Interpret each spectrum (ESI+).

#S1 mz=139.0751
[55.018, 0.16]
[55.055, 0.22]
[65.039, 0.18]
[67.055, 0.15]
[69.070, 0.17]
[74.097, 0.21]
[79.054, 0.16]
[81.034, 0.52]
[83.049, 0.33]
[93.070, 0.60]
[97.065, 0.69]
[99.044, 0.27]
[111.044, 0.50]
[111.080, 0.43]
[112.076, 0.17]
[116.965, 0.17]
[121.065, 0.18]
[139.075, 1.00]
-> Composition C8H11O2+; not identified further. Retention 29 s.
Assigned peaks: m/z 139.075 C8H11O2+ precursor; m/z 121.065 C8H9O+; m/z 111.080 C7H11O+; m/z 111.044 C6H7O2+; m/z 99.044 C5H7O2+; m/z 97.065 C6H9O+; m/z 93.070 C7H9+; m/z 83.049 C5H7O+; m/z 81.034 C5H5O+; m/z 79.054 C6H7+; m/z 69.070 C5H9+; m/z 67.055 C5H7+; m/z 65.039 C5H5+; m/z 55.055 C4H7+; m/z 55.018 C3H3O+

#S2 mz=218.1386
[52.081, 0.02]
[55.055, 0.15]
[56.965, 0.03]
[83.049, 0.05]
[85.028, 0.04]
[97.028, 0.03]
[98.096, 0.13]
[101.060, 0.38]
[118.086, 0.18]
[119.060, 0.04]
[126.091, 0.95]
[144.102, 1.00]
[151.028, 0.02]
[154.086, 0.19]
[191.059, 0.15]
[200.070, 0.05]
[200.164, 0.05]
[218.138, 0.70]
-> Composition C10H20NO4+; not identified further. Class: Carboxylic acids and derivatives. Retention 37 s.
Assigned peaks: m/z 218.138 C10H20NO4+ precursor; m/z 154.086 C8H12NO2+; m/z 144.102 C7H14NO2+; m/z 126.091 C7H12NO+; m/z 118.086 C5H12NO2+; m/z 101.060 C5H9O2+; m/z 98.096 C6H12N+; m/z 83.049 C5H7O+; m/z 55.055 C4H7+

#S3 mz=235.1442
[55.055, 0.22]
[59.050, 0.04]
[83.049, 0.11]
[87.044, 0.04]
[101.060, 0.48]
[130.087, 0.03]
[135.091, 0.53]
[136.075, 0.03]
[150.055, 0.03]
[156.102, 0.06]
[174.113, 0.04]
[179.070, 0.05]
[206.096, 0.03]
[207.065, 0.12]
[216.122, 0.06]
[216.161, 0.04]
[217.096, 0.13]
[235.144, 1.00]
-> Composition C13H19N2O2+; not identified further. Retention 33 s.
Assigned peaks: m/z 235.144 C13H19N2O2+ precursor; m/z 156.102 C8H14NO2+; m/z 150.055 C8H8NO2+; m/z 136.075 C8H10NO+; m/z 135.091 C8H11N2+; m/z 130.087 C6H12NO2+; m/z 101.060 C5H9O2+; m/z 87.044 C4H7O2+; m/z 83.049 C5H7O+; m/z 59.050 C3H7O+; m/z 55.055 C4H7+

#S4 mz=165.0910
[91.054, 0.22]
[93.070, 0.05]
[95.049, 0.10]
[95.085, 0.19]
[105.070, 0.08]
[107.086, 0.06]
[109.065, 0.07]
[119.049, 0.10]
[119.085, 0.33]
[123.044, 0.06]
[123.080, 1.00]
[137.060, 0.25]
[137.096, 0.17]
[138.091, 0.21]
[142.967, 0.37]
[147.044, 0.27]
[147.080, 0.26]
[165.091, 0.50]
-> Composition C10H13O2+; not identified further. Retention 72 s.
Assigned peaks: m/z 165.091 C10H13O2+ precursor; m/z 147.080 C10H11O+; m/z 137.096 C9H13O+; m/z 137.060 C8H9O2+; m/z 123.080 C8H11O+; m/z 123.044 C7H7O2+; m/z 119.085 C9H11+; m/z 119.049 C8H7O+; m/z 109.065 C7H9O+; m/z 107.086 C8H11+; m/z 105.070 C8H9+; m/z 95.085 C7H11+; m/z 95.049 C6H7O+; m/z 93.070 C7H9+; m/z 91.054 C7H7+

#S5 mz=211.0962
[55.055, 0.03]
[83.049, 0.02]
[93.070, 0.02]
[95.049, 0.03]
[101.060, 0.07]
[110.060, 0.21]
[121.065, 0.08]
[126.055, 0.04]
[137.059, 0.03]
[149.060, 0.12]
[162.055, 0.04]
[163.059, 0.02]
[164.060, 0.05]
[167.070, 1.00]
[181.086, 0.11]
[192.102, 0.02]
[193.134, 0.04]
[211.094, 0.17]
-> Composition C11H15O4+; not identified further. Retention 40 s.
Assigned peaks: m/z 211.094 C11H15O4+ precursor; m/z 181.086 C10H13O3+; m/z 167.070 C9H11O3+; m/z 149.060 C9H9O2+; m/z 121.065 C8H9O+; m/z 101.060 C5H9O2+

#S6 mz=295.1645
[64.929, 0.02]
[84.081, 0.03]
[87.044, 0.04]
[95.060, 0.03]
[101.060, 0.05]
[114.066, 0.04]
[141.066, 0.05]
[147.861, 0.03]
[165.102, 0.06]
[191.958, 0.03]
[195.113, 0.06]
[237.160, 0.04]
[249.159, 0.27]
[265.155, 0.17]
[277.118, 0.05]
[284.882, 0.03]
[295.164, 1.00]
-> Best ion formula, uncertain: C15H23N2O4+. Retention 34 s.
Assigned peaks: m/z 295.164 C15H23N2O4+ precursor; m/z 265.155 C14H21N2O3+; m/z 249.159 C14H21N2O2+; m/z 237.160 C13H21N2O2+; m/z 195.113 C10H15N2O2+; m/z 165.102 C9H13N2O+; m/z 141.066 C6H9N2O2+; m/z 101.060 C5H9O2+; m/z 95.060 C5H7N2+; m/z 87.044 C4H7O2+; m/z 84.081 C5H10N+

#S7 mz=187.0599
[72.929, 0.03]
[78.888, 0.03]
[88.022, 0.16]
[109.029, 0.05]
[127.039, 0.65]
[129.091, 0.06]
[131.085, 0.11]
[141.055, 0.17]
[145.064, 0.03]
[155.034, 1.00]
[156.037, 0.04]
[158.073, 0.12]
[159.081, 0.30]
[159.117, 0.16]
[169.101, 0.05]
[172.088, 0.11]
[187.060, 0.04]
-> C8H11O5+; most likely C8H10O5 as [M+H]+. No structure assigned. Retention 104 s.
Ranked candidates for C8H10O5 [M+H]+: 5% dimethyl (2Z,4E)-2-hydroxyhexa-2,4-dienedioate, COC(=O)C=CC=C(O)C(=O)OC; 5% 4R-Talactone B, COC(=O)CC1=C(O)C(=O)OC1C; 90% something else
Assigned peaks: m/z 187.060 C8H11O5+ precursor; m/z 155.034 C7H7O4+; m/z 141.055 C7H9O3+; m/z 127.039 C6H7O3+; m/z 109.029 C6H5O2+

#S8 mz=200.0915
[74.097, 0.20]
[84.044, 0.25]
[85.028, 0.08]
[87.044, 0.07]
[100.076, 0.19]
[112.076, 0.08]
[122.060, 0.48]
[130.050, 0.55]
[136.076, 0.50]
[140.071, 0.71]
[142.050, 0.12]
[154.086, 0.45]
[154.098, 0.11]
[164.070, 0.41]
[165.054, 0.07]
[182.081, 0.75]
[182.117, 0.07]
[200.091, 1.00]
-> Composition C9H14NO4+; not identified further. Retention 30 s.
Assigned peaks: m/z 200.091 C9H14NO4+ precursor; m/z 182.081 C9H12NO3+; m/z 165.054 C9H9O3+; m/z 164.070 C9H10NO2+; m/z 154.086 C8H12NO2+; m/z 142.050 C6H8NO3+; m/z 140.071 C7H10NO2+; m/z 136.076 C8H10NO+; m/z 130.050 C5H8NO3+; m/z 122.060 C7H8NO+; m/z 112.076 C6H10NO+; m/z 100.076 C5H10NO+; m/z 87.044 C4H7O2+; m/z 85.028 C4H5O2+; m/z 84.044 C4H6NO+

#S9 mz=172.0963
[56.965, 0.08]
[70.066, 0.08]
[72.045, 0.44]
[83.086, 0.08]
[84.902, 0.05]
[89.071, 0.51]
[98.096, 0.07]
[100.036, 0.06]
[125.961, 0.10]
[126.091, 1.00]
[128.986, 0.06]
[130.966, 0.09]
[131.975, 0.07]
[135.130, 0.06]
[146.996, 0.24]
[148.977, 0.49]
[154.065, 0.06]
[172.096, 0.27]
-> C8H14NO3+; most likely C8H13NO3 as [M+H]+. No structure assigned. Retention 93 s.
Ranked candidates for C8H13NO3 [M+H]+: 13% Levetiracetam acid, CCC(C(=O)O)N1CCCC1=O; 87% something else
Assigned peaks: m/z 172.096 C8H14NO3+ precursor; m/z 126.091 C7H12NO+; m/z 98.096 C6H12N+; m/z 83.086 C6H11+; m/z 72.045 C3H6NO+; m/z 70.066 C4H8N+

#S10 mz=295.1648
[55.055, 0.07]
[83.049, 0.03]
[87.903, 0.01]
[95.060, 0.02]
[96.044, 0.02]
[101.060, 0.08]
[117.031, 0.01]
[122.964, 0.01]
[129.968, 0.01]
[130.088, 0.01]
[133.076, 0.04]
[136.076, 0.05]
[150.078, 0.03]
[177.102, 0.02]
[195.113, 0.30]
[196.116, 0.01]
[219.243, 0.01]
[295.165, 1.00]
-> Composition C15H23N2O4+; not identified further. Retention 117 s.
Assigned peaks: m/z 295.165 C15H23N2O4+ precursor; m/z 195.113 C10H15N2O2+; m/z 177.102 C10H13N2O+; m/z 150.078 C8H10N2O+•; m/z 136.076 C8H10NO+; m/z 133.076 C8H9N2+; m/z 101.060 C5H9O2+; m/z 96.044 C5H6NO+; m/z 95.060 C5H7N2+; m/z 83.049 C5H7O+; m/z 55.055 C4H7+

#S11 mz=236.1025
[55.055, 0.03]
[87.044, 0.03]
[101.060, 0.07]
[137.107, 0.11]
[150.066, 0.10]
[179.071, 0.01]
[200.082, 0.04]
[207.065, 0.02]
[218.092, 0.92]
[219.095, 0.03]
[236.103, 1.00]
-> C11H14N3O3+; most likely C11H13N3O3 as [M+H]+. No structure assigned. Retention 49 s.
Ranked candidates for C11H13N3O3 [M+H]+: 37% 4-[(2-oxo-1,3-dihydrobenzimidazol-5-yl)amino]butanoic acid, O=C(O)CCCNc1ccc2[nH]c(=O)[nH]c2c1; 63% something else
Assigned peaks: m/z 236.103 C11H14N3O3+ precursor; m/z 218.092 C11H12N3O2+; m/z 150.066 C7H8N3O+; m/z 137.107 C8H13N2+; m/z 101.060 C5H9O2+

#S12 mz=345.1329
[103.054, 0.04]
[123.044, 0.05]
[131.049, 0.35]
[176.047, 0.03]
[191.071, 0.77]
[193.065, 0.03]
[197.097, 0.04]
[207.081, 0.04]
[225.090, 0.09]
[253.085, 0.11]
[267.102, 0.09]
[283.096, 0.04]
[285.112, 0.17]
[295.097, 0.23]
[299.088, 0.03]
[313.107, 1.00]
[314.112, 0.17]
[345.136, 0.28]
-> Composition C19H21O6+; not identified further. Retention 129 s.
Assigned peaks: m/z 345.136 C19H21O6+ precursor; m/z 313.107 C18H17O5+; m/z 295.097 C18H15O4+; m/z 285.112 C17H17O4+; m/z 267.102 C17H15O3+; m/z 253.085 C16H13O3+; m/z 225.090 C15H13O2+; m/z 197.097 C14H13O+; m/z 191.071 C11H11O3+; m/z 131.049 C9H7O+; m/z 123.044 C7H7O2+

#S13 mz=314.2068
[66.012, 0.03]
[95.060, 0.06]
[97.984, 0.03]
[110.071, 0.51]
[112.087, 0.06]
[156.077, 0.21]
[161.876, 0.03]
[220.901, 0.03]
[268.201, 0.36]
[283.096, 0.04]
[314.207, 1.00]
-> Composition C15H28N3O4+; not identified further. Retention 59 s.
Assigned peaks: m/z 314.207 C15H28N3O4+ precursor; m/z 268.201 C14H26N3O2+; m/z 156.077 C6H10N3O2+; m/z 112.087 C5H10N3+; m/z 110.071 C5H8N3+; m/z 95.060 C5H7N2+

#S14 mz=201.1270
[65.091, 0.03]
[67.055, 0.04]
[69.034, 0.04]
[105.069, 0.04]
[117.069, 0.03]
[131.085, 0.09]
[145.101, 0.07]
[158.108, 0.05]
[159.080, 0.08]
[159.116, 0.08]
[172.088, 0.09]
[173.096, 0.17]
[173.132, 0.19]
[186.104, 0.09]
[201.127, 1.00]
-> Composition C14H17O+; not identified further. Retention 99 s.
Assigned peaks: m/z 201.127 C14H17O+ precursor; m/z 186.104 C13H14O+•; m/z 173.132 C13H17+; m/z 173.096 C12H13O+; m/z 172.088 C12H12O+•; m/z 159.116 C12H15+; m/z 159.080 C11H11O+; m/z 145.101 C11H13+; m/z 131.085 C10H11+; m/z 117.069 C9H9+; m/z 105.069 C8H9+; m/z 69.034 C4H5O+; m/z 67.055 C5H7+

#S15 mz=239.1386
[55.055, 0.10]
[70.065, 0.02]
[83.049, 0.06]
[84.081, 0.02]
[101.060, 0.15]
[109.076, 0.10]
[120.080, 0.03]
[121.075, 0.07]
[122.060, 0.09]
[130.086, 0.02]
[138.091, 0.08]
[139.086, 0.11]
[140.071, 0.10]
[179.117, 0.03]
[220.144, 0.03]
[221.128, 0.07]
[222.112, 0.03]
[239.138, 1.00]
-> Composition C12H19N2O3+; not identified further. Retention 33 s.
Assigned peaks: m/z 239.138 C12H19N2O3+ precursor; m/z 222.112 C12H16NO3+; m/z 221.128 C12H17N2O2+; m/z 179.117 C10H15N2O+; m/z 140.071 C7H10NO2+; m/z 139.086 C7H11N2O+; m/z 138.091 C8H12NO+; m/z 130.086 C6H12NO2+; m/z 122.060 C7H8NO+; m/z 121.075 C7H9N2+; m/z 120.080 C8H10N+; m/z 109.076 C6H9N2+; m/z 101.060 C5H9O2+; m/z 84.081 C5H10N+; m/z 83.049 C5H7O+; m/z 70.065 C4H8N+; m/z 55.055 C4H7+

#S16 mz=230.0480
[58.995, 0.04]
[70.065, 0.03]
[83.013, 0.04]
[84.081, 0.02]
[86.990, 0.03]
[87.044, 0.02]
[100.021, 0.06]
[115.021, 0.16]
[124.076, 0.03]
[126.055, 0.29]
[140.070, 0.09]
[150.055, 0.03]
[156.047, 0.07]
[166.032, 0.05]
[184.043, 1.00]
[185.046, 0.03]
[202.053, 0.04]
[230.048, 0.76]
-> C9H12NO4S+; most likely C9H11NO4S as [M+H]+. No structure assigned. Class: Carboxylic acids and derivatives. Retention 34 s.
Ranked candidates for C9H11NO4S [M+H]+: 7% CC1=C(C)C(=O)N(C(CS)C(=O)O)C1=O (in silico); 5% CC1=C(O)C(=O)C2(C)SCC(C(=O)O)N12; 88% something else
Assigned peaks: m/z 230.048 C9H12NO4S+ precursor; m/z 202.053 C8H12NO3S+; m/z 184.043 C8H10NO2S+; m/z 166.032 C8H8NOS+; m/z 156.047 C7H10NOS+; m/z 140.070 C7H10NO2+; m/z 126.055 C6H8NO2+; m/z 115.021 C5H7OS+; m/z 100.021 C4H6NS+; m/z 83.013 C4H3O2+

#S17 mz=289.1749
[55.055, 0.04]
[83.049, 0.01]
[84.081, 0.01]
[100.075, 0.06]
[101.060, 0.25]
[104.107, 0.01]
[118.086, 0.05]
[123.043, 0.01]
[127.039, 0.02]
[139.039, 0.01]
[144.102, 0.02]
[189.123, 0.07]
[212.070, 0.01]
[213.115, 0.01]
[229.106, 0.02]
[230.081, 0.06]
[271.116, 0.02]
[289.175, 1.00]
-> Composition C13H25N2O5+; not identified further. Retention 39 s.
Assigned peaks: m/z 289.175 C13H25N2O5+ precursor; m/z 189.123 C8H17N2O3+; m/z 144.102 C7H14NO2+; m/z 139.039 C7H7O3+; m/z 127.039 C6H7O3+; m/z 123.043 C7H7O2+; m/z 118.086 C5H12NO2+; m/z 104.107 C5H14NO+; m/z 101.060 C5H9O2+; m/z 100.075 C5H10NO+; m/z 84.081 C5H10N+; m/z 83.049 C5H7O+; m/z 55.055 C4H7+

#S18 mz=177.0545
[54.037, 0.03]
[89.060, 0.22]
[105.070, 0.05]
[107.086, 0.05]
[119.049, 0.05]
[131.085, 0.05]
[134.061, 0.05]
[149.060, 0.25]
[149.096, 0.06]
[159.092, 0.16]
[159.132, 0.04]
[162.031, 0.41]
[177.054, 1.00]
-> Composition C10H9O3+; not identified further. Retention 53 s.
Assigned peaks: m/z 177.054 C10H9O3+ precursor; m/z 162.031 C9H6O3+•; m/z 149.060 C9H9O2+; m/z 119.049 C8H7O+; m/z 105.070 C8H9+

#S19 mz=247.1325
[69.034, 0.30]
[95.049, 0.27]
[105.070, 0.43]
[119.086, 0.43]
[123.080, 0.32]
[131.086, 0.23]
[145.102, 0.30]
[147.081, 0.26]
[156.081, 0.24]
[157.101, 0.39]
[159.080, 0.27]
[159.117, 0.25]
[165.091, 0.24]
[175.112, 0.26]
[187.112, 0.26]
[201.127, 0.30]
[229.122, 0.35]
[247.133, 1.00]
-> Composition C15H19O3+; not identified further. Class: Prenol lipids. Retention 94 s.
Assigned peaks: m/z 247.133 C15H19O3+ precursor; m/z 229.122 C15H17O2+; m/z 201.127 C14H17O+; m/z 187.112 C13H15O+; m/z 175.112 C12H15O+; m/z 165.091 C10H13O2+; m/z 159.117 C12H15+; m/z 159.080 C11H11O+; m/z 157.101 C12H13+; m/z 147.081 C10H11O+; m/z 145.102 C11H13+; m/z 131.086 C10H11+; m/z 123.080 C8H11O+; m/z 119.086 C9H11+; m/z 105.070 C8H9+; m/z 95.049 C6H7O+; m/z 69.034 C4H5O+

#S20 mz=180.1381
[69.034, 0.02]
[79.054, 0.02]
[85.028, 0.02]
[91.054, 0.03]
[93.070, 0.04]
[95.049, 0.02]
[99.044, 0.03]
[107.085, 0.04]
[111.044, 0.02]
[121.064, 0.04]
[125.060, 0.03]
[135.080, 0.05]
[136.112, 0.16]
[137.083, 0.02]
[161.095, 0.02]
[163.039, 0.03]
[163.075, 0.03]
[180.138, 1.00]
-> Composition C11H18NO+; not identified further. Retention 57 s.
Assigned peaks: m/z 180.138 C11H18NO+ precursor; m/z 137.083 C8H11NO+•; m/z 136.112 C9H14N+; m/z 135.080 C9H11O+; m/z 121.064 C8H9O+; m/z 107.085 C8H11+; m/z 95.049 C6H7O+; m/z 93.070 C7H9+; m/z 91.054 C7H7+; m/z 79.054 C6H7+; m/z 69.034 C4H5O+

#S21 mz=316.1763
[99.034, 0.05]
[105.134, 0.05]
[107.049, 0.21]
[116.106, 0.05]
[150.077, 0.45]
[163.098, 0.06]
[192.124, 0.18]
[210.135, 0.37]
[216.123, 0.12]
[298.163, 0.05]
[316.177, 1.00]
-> Formula only (level 4): C16H21N5O2, [M+H]+. Retention 97 s.
Assigned peaks: m/z 316.177 C16H22N5O2+ precursor; m/z 210.135 C9H16N5O+; m/z 192.124 C9H14N5+; m/z 163.098 C8H11N4+; m/z 150.077 C6H8N5+; m/z 116.106 C6H14NO+; m/z 107.049 C7H7O+

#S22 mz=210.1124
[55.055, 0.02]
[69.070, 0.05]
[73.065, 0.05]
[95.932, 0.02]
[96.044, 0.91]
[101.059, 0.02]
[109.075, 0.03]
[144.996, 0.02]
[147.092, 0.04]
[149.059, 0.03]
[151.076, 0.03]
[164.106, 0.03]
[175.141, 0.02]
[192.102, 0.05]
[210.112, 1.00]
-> Best ion formula, uncertain: C11H16NO3+. Retention 71 s.
Ranked candidates for C11H15NO3 [M+H]+: 11% 6-(4-oxo-1-pyridinyl)hexanoic acid, O=C(O)CCCCCn1ccc(=O)cc1; 5% 6-pyridin-3-yloxyhexanoic acid, O=C(O)CCCCCOc1cccnc1; 84% something else
Assigned peaks: m/z 210.112 C11H16NO3+ precursor; m/z 192.102 C11H14NO2+; m/z 96.044 C5H6NO+; m/z 73.065 C4H9O+; m/z 69.070 C5H9+

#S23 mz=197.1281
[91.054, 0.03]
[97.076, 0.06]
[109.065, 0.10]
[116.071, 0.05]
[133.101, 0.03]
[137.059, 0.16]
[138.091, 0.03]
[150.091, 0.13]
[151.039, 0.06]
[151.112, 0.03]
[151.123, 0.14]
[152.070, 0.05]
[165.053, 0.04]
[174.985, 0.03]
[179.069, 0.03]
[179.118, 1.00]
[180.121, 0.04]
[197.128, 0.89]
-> Composition C10H17N2O2+; not identified further. Retention 47 s.
Assigned peaks: m/z 197.128 C10H17N2O2+ precursor; m/z 179.118 C10H15N2O+; m/z 152.070 C8H10NO2+; m/z 151.123 C9H15N2+; m/z 150.091 C9H12NO+; m/z 137.059 C8H9O2+; m/z 116.071 C5H10NO2+; m/z 109.065 C7H9O+; m/z 97.076 C5H9N2+

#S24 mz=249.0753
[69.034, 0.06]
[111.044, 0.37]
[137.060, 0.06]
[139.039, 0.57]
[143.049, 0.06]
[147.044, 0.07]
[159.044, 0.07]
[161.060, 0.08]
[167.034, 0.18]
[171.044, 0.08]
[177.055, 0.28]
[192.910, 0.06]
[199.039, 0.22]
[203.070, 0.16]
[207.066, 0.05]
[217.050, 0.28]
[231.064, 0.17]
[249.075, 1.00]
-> C13H13O5+; most likely C13H12O5 as [M+H]+. No structure assigned. Retention 126 s.
Assigned peaks: m/z 249.075 C13H13O5+ precursor; m/z 231.064 C13H11O4+; m/z 217.050 C12H9O4+; m/z 207.066 C11H11O4+; m/z 203.070 C12H11O3+; m/z 199.039 C12H7O3+; m/z 177.055 C10H9O3+; m/z 171.044 C11H7O2+; m/z 167.034 C8H7O4+; m/z 161.060 C10H9O2+; m/z 159.044 C10H7O2+; m/z 147.044 C9H7O2+; m/z 143.049 C10H7O+; m/z 139.039 C7H7O3+; m/z 137.060 C8H9O2+; m/z 111.044 C6H7O2+; m/z 69.034 C4H5O+

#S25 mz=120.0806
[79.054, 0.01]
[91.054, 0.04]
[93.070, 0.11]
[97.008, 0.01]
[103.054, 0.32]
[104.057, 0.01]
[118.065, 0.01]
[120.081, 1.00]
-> Composition C8H10N+; not identified further. Retention 30 s.
Assigned peaks: m/z 120.081 C8H10N+ precursor; m/z 103.054 C8H7+; m/z 93.070 C7H9+; m/z 91.054 C7H7+

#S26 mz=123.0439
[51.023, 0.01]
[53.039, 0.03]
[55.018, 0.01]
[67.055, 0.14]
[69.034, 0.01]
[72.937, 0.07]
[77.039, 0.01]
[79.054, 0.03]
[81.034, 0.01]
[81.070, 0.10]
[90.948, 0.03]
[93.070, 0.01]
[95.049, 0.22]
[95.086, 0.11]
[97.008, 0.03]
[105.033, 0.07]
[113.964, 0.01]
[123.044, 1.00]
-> Composition C7H7O2+; not identified further. May be an in-source fragment. Retention 113 s.
Assigned peaks: m/z 123.044 C7H7O2+ precursor; m/z 105.033 C7H5O+; m/z 95.049 C6H7O+; m/z 81.034 C5H5O+; m/z 79.054 C6H7+; m/z 69.034 C4H5O+; m/z 67.055 C5H7+; m/z 55.018 C3H3O+; m/z 53.039 C4H5+

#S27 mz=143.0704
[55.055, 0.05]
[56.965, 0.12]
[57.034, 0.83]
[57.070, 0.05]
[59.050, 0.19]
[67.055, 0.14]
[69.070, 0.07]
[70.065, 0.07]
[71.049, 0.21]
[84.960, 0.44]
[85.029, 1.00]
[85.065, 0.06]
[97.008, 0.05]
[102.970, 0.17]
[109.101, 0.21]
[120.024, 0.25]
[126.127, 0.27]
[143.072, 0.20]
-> Composition C7H11O3+; not identified further. Retention 117 s.
Assigned peaks: m/z 85.065 C5H9O+; m/z 85.029 C4H5O2+; m/z 71.049 C4H7O+; m/z 69.070 C5H9+; m/z 67.055 C5H7+; m/z 59.050 C3H7O+; m/z 57.070 C4H9+; m/z 57.034 C3H5O+; m/z 55.055 C4H7+

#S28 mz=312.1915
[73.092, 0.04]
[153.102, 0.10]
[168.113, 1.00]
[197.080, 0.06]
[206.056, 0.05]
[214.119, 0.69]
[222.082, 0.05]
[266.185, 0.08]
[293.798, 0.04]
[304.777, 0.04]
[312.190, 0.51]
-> C15H26N3O4+; most likely C15H25N3O4 as [M+H]+. No structure assigned. Class: Carboxylic acids and derivatives. Retention 129 s.
Assigned peaks: m/z 312.190 C15H26N3O4+ precursor; m/z 266.185 C14H24N3O2+; m/z 214.119 C9H16N3O3+; m/z 197.080 C10H13O4+; m/z 168.113 C8H14N3O+; m/z 153.102 C8H13N2O+

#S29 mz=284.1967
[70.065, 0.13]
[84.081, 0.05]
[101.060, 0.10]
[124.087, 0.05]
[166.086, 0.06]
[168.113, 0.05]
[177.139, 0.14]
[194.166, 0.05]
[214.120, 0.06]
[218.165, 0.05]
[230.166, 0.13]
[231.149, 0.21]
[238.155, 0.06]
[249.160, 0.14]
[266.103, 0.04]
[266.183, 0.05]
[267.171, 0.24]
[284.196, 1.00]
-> Best ion formula, uncertain: C14H26N3O3+. Retention 33 s.
Assigned peaks: m/z 284.196 C14H26N3O3+ precursor; m/z 267.171 C14H23N2O3+; m/z 249.160 C14H21N2O2+; m/z 238.155 C12H20N3O2+; m/z 231.149 C14H19N2O+; m/z 230.166 C14H20N3+; m/z 218.165 C13H20N3+; m/z 194.166 C11H20N3+; m/z 177.139 C11H17N2+; m/z 168.113 C8H14N3O+; m/z 166.086 C9H12NO2+; m/z 124.087 C6H10N3+; m/z 101.060 C5H9O2+; m/z 84.081 C5H10N+; m/z 70.065 C4H8N+

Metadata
Sample origin: Homo sapiens
Mass spectrometer: Q Exactive
Sample metadata: treatment: sleep restriction/sleep loss; extract: ethanol-water (9:1); material: stool; method: C18 reverse phase, positive mode, Q Exactive; time: visit 2
Study: ONR Primary - Stool
